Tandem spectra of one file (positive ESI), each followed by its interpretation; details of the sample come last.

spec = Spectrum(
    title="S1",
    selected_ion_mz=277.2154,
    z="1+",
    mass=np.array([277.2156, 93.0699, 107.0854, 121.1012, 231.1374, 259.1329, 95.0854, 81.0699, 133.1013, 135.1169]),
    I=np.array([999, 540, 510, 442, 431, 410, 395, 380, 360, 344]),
    ann=["precursor", "C7H9+ (C11H20O2 lost)", "C8H11+ (C10H18O2 lost)", "C9H13+ (C9H16O2 lost)", "", "", "C7H11+ (C11H18O2 lost)", "C6H9+ (C12H20O2 lost)", "C10H13+ (C8H16O2 lost)", "C10H15+ (C8H14O2 lost)"]
)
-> Ion formula C18H29O2+; adduct and structure open. Retention time: 247 s.

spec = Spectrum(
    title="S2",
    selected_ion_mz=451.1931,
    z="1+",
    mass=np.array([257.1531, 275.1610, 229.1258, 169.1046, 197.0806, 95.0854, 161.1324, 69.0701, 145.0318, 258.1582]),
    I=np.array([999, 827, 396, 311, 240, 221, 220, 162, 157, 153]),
    ann=["C17H21O2+ (C4H11NaO7 lost)", "C15H24NaO3+ (C6H8O6 lost)", "", "", "C10H13O4+", "C7H11+", "C12H17+", "C5H9+", "", ""]
)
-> Likely formula C21H32O9 ([M+Na]+, ion C21H32NaO9+). Retention time: 248 s.

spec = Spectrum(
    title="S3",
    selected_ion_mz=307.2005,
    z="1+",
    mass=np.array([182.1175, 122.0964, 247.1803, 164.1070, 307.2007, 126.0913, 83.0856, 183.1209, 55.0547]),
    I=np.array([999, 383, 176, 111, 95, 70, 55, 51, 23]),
    ann=["C10H16NO2+ (C7H11NO lost)", "C8H12N+ (C9H15NO3 lost)", "C15H23N2O+ (C2H4O2 lost)", "C10H14NO+ (C7H13NO2 lost)", "precursor", "C7H12NO+ (C10H15NO2 lost)", "C6H11+", "", ""]
)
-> Tentative composition C17H27N2O3+. Retention time: 247 s.

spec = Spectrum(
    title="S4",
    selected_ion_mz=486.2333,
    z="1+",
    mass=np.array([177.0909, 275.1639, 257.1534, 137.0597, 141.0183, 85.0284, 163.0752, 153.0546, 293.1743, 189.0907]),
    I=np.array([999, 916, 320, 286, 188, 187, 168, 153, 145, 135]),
    ann=["C11H13O2+", "C17H23O3+", "C17H21O2+", "C8H9O2+", "C6H5O4+", "C4H5O2+", "C10H11O2+", "C8H9O3+", "C17H25O4+ (C6H11NO6 lost)", "C12H13O2+"]
)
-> Likely formula C23H32O10 ([M+NH4]+, ion C23H36NO10+). Retention time: 247 s.

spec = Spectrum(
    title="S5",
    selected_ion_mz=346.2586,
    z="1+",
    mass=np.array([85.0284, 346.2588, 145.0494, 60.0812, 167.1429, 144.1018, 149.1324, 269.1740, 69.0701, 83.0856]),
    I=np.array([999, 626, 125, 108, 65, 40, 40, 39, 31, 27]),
    ann=["C4H5O2+", "precursor", "C6H9O4+", "C3H10N+", "C11H19O+ (C7H17NO4 lost)", "C7H14NO2+", "", "", "", ""]
)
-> acylcarnitine; CAR 11:0;O; C18H35NO5; [M+H]+. Retention time: 248 s.

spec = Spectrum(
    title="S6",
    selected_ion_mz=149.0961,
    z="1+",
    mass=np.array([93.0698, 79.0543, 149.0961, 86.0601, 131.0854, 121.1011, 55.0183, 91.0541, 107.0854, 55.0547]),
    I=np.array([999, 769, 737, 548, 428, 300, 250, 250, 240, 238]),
    ann=["C7H9+ (C3H4O lost)", "C6H7+ (C4H6O lost)", "precursor", "", "C10H11+ (H2O lost)", "C9H13+ (CO lost)", "C3H3O+ (C7H10 lost)", "C7H7+ (C3H6O lost)", "C8H11+ (C2H2O lost)", "C4H7+ (C6H6O lost)"]
)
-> Ion formula C10H13O+; adduct and structure open. Possibly formed in the source. Retention time: 248 s.

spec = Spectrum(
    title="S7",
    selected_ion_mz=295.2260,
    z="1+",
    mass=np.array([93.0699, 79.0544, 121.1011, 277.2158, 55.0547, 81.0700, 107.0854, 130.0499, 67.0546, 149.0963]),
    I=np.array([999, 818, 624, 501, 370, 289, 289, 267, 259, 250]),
    ann=["C7H9+", "C6H7+", "C9H13+ (C9H18O3 lost)", "C18H29O2+ (H2O lost)", "C4H7+", "C6H9+", "C8H11+ (C10H20O3 lost)", "", "C5H7+", "C10H13O+ (C8H18O2 lost)"]
)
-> Ion formula C18H31O3+; adduct and structure open. Retention time: 246 s.

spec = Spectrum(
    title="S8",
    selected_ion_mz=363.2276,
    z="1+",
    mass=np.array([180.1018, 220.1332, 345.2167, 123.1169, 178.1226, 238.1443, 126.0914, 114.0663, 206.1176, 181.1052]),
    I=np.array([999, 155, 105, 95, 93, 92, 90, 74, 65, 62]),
    ann=["C10H14NO2+ (C10H17NO2 lost)", "C13H18NO2+ (C7H13NO2 lost)", "C20H29N2O3+ (H2O lost)", "C9H15+", "C11H16NO+ (C9H15NO3 lost)", "C13H20NO3+ (C7H11NO lost)", "C7H12NO+", "", "C12H16NO2+ (C8H15NO2 lost)", ""]
)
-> Level 4: C20H30N2O4 | [M+H]+. Retention time: 246 s.

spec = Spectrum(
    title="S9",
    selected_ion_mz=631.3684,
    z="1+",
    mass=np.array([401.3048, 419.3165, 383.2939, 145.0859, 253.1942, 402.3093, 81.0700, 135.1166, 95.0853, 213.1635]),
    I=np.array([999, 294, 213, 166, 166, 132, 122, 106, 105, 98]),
    ann=["C26H41O3+", "C26H43O4+", "", "C7H13O3+", "C19H25+", "", "C6H9+", "C10H15+", "C7H11+", "C16H21+"]
)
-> Likely formula C32H54O12 ([M+H]+, ion C32H55O12+). Retention time: 248 s.

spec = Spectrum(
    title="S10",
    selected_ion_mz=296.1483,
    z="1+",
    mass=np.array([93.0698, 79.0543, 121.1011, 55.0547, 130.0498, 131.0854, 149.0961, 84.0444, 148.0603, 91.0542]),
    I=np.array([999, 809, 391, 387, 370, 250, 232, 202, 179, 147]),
    ann=["C7H9+", "C6H7+", "C9H13+ (C6H9NO5 lost)", "C4H7+", "C5H8NO3+ (C10H14O2 lost)", "C10H11+ (C5H11NO5 lost)", "C10H13O+ (C5H9NO4 lost)", "C4H6NO+", "C5H10NO4+ (C10H12O lost)", "C7H7+"]
)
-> Likely formula C15H21NO5 ([M+H]+, ion C15H22NO5+). Class: Carboxylic acids and derivatives. Retention time: 248 s.

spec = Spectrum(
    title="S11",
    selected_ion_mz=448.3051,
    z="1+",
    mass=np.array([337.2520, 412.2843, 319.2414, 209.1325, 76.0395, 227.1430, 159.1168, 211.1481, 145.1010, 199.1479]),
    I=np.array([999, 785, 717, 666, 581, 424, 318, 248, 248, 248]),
    ann=["C24H33O+ (C2H9NO4 lost)", "C26H38NO3+ (2 H2O lost)", "C24H31+ (C2H11NO5 lost)", "C16H17+", "C2H6NO2+", "C16H19O+", "C12H15+", "C16H19+", "C11H13+", "C15H19+"]
)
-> C26H43NO6, seen as [M+H-H2O]+. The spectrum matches glycocholic acid, CC(CCC(O)=NCC(=O)O)C1CCC2C3C(O)CC4CC(O)CCC4(C)C3CC(O)C12C (MSI level 2). Retention time: 247 s.

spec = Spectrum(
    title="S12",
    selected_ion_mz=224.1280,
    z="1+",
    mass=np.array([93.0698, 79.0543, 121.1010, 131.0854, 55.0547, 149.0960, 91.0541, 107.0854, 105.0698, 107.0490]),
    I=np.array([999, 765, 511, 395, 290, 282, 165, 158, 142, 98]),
    ann=["C7H9+ (C5H9NO3 lost)", "C6H7+ (C6H11NO3 lost)", "C9H13+ (C3H5NO3 lost)", "C10H11+ (C2H7NO3 lost)", "C4H7+ (C8H11NO3 lost)", "C10H13O+ (C2H5NO2 lost)", "C7H7+ (C5H11NO3 lost)", "C8H11+ (C4H7NO3 lost)", "C8H9+ (C4H9NO3 lost)", "C7H7O+ (C5H11NO2 lost)"]
)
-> Ion formula C12H18NO3+; adduct and structure open. Class: Carboxylic acids and derivatives. Retention time: 247 s.

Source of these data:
Species: Homo sapiens
Instrument: Q Exactive
Study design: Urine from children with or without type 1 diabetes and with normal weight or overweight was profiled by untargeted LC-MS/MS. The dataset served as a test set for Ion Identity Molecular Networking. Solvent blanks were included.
Material: urine
Method: C18 RP-UHPLC, positive mode, Q Exactive
Clinical group: type 1 diabetes, overweight
Dataset: IIN - Seed Urine Data
